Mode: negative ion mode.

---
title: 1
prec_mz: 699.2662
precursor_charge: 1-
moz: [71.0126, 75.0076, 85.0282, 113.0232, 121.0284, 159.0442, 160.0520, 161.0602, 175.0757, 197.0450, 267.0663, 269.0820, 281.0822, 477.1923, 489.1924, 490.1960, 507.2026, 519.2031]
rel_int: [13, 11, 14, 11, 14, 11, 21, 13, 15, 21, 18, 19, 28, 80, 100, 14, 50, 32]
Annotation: Ion C36H43O14-, likely [M-H]- of C36H44O14; structure open. Class: 2-arylbenzofuran flavonoids. CE 27.5.
Peak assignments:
519.2031 = C30H31O8-
507.2026 = C29H31O8-
489.1924 = C29H29O7-
477.1923 = C28H29O7-
281.0822 = C17H13O4-
269.0820 = C16H13O4-
267.0663 = C16H11O4-
197.0450 = C9H9O5-
175.0757 = C11H11O2-
161.0602 = C10H9O2-

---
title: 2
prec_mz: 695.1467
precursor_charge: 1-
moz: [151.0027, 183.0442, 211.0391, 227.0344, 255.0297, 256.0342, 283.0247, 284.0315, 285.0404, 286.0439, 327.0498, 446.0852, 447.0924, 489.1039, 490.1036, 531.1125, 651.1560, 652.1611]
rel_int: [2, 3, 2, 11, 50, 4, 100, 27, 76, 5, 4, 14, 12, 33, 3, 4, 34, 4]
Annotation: Ion C30H31O19-, likely [M-H]- of C30H32O19; structure open. Class: Flavonoids. CE 27.5.
Chance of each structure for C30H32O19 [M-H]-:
Kaempferol 3-(6''-malonylglucoside)-7-glucoside, O=C(O)CC(=O)OCC1OC(Oc2c(-c3ccc(O)cc3)oc3cc(OC4OC(CO)C(O)C(O)C4O)cc(O)c3c2=O)C(O)C(O)C1O, p=30%
O=C(O)CC(=O)OCC1OC(Oc2cc(O)c3c(=O)c(OC4OC(CO)C(O)C(O)C4O)c(-c4ccc(O)cc4)oc3c2)C(O)C(O)C1O (in silico), p=4%
none of these, p=66%
Peak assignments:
651.1560 = C29H31O17-
489.1039 = C23H21O12-
447.0924 = C21H19O11-
446.0852 = C21H18O11-•
285.0404 = C15H9O6-
227.0344 = C13H7O4-

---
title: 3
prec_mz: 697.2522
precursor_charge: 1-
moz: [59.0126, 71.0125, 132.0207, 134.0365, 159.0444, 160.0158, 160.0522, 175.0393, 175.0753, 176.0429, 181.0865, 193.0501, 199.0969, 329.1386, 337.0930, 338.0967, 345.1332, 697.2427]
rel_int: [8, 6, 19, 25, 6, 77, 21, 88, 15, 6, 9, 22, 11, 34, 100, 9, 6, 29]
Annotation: Ion C36H41O14-, likely [M-H]- of C36H42O14; structure open. Class: Lignan glycosides. CE 27.5.
Peak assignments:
697.2427 = C36H41O14- precursor
337.0930 = C16H17O8-
199.0969 = C10H15O4-
193.0501 = C10H9O4-
181.0865 = C10H13O3-
175.0393 = C10H7O3-
160.0522 = C10H8O2-•
159.0444 = C10H7O2-
134.0365 = C8H6O2-•

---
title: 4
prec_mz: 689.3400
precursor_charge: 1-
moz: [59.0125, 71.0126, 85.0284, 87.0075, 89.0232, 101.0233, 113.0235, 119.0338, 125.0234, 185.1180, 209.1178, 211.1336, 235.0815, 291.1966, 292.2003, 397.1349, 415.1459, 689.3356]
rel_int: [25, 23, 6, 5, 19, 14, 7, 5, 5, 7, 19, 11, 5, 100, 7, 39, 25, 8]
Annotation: Ion formula C33H53O15-; adduct and structure open. Class: Fatty Acyls. CE 27.5.
Peak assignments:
689.3356 = C33H53O15- precursor
415.1459 = C15H27O13-
397.1349 = C15H25O12-
291.1966 = C18H27O3-
211.1336 = C12H19O3-
209.1178 = C12H17O3-
185.1180 = C10H17O3-

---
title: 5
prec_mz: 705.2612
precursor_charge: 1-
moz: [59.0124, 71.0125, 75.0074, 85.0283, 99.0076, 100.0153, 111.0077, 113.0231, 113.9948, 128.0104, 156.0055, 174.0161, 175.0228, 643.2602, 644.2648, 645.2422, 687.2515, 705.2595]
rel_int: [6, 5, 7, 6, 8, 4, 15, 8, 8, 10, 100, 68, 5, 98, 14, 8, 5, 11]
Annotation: Ion C31H36F3N8O8-; neutral C31H37F3N8O8, RDBE 16; structure open. CE 27.5.
Peak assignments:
705.2595 = C31H36F3N8O8- precursor
687.2515 = C31H34F3N8O7-
643.2602 = C30H34F3N8O5-
128.0104 = C3H2N3O3-
111.0077 = C3HN3O2-•

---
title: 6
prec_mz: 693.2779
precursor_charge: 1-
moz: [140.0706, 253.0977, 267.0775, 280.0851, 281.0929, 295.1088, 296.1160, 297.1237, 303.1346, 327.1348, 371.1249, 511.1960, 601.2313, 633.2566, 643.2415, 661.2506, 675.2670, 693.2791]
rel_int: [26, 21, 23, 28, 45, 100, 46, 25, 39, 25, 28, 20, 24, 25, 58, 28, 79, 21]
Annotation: Ion formula C35H41N4O11-; adduct and structure open. CE 27.5.
Peak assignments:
693.2791 = C35H41N4O11- precursor
675.2670 = C35H39N4O10-
661.2506 = C34H37N4O10-
643.2415 = C34H35N4O9-
633.2566 = C33H37N4O9-
601.2313 = C32H33N4O8-
511.1960 = C26H29N3O8-•
371.1249 = C19H19N2O6-
327.1348 = C18H19N2O4-
303.1346 = C16H19N2O4-
297.1237 = C17H17N2O3-
296.1160 = C17H16N2O3-•
295.1088 = C17H15N2O3-
281.0929 = C16H13N2O3-
280.0851 = C16H12N2O3-•
267.0775 = C15H11N2O3-
253.0977 = C15H13N2O2-
140.0706 = C5H8N4O-•

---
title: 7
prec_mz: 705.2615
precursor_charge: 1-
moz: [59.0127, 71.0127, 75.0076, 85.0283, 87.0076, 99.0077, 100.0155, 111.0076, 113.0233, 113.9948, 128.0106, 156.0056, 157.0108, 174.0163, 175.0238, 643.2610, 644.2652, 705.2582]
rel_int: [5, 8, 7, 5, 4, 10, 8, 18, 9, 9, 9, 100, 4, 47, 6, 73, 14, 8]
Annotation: Best formula C31H37F3N8O8 as [M-H]-; not identified further. CE 27.5.
Peak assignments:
705.2582 = C31H36F3N8O8- precursor
643.2610 = C30H34F3N8O5-
175.0238 = C5H2F3N4-
128.0106 = C3H2N3O3-
111.0076 = C3HN3O2-•

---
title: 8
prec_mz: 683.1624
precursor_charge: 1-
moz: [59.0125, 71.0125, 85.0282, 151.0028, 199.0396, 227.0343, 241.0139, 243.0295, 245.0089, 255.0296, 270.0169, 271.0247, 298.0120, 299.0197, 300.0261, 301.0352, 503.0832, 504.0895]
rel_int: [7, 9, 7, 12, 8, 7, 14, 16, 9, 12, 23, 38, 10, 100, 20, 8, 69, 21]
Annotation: Ion C33H31O16-, likely [M-H]- of C33H32O16; structure open. CE 27.5.
Peak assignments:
503.0832 = C23H19O13-
301.0352 = C15H9O7-
243.0295 = C13H7O5-
227.0343 = C13H7O4-
199.0396 = C12H7O3-

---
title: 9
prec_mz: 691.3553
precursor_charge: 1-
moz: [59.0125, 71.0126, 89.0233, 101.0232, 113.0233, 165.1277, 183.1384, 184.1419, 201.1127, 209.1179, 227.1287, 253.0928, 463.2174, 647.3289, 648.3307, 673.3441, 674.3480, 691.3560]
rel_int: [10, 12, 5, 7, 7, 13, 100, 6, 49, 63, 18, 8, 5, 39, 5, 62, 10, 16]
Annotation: Ion C33H55O15-, likely [M-H]- of C33H56O15; structure open. CE 27.5.
Peak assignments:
691.3560 = C33H55O15- precursor
673.3441 = C33H53O14-
647.3289 = C31H51O14-
463.2174 = C21H35O11-
253.0928 = C9H17O8-
227.1287 = C12H19O4-
209.1179 = C12H17O3-
201.1127 = C10H17O4-
183.1384 = C11H19O2-
165.1277 = C11H17O-

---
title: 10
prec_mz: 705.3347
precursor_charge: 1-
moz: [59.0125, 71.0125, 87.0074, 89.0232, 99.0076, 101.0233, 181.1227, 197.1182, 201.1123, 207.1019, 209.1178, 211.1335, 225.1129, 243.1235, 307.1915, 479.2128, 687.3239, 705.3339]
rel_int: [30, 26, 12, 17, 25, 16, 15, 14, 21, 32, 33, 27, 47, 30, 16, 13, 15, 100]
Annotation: Ion formula C33H53O16-; adduct and structure open. CE 27.5.
Peak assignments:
705.3339 = C33H53O16- precursor
687.3239 = C33H51O15-
479.2128 = C21H35O12-
307.1915 = C18H27O4-
243.1235 = C12H19O5-
225.1129 = C12H17O4-
211.1335 = C12H19O3-
209.1178 = C12H17O3-
207.1019 = C12H15O3-
197.1182 = C11H17O3-
181.1227 = C11H17O2-

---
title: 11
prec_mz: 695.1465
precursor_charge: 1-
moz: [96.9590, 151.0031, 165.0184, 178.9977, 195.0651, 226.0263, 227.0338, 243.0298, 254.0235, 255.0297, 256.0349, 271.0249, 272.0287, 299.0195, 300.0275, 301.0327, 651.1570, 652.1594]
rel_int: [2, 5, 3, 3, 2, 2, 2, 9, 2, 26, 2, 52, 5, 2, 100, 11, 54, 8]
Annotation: Ion C30H31O19-, likely [M-H]- of C30H32O19; structure open. Class: Flavonoids. CE 27.5.
Chance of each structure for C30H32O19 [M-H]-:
Quercetin 3-(6''-malonylneohesperidoside), CC1OC(OC2C(Oc3c(-c4ccc(O)c(O)c4)oc4cc(O)cc(O)c4c3=O)OC(COC(=O)CC(=O)O)C(O)C2O)C(O)C(O)C1O, p=49%
none of these, p=51%
Peak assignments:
651.1570 = C29H31O17-
300.0275 = C15H8O7-•
243.0298 = C13H7O5-

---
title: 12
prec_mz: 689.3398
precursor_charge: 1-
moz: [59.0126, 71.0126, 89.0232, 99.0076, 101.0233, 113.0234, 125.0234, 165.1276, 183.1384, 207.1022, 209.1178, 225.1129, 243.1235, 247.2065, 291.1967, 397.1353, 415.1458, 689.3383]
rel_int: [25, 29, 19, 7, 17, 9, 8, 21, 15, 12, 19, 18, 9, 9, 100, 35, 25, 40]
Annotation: Ion formula C33H53O15-; adduct and structure open. Class: Fatty Acyls. CE 27.5.
Peak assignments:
689.3383 = C33H53O15- precursor
415.1458 = C15H27O13-
397.1353 = C15H25O12-
291.1967 = C18H27O3-
247.2065 = C17H27O-
243.1235 = C12H19O5-
225.1129 = C12H17O4-
209.1178 = C12H17O3-
207.1022 = C12H15O3-
183.1384 = C11H19O2-
165.1276 = C11H17O-

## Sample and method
Organism listed for the study: Albizia julibrissin
Acquired on: Q Exactive
Dataset: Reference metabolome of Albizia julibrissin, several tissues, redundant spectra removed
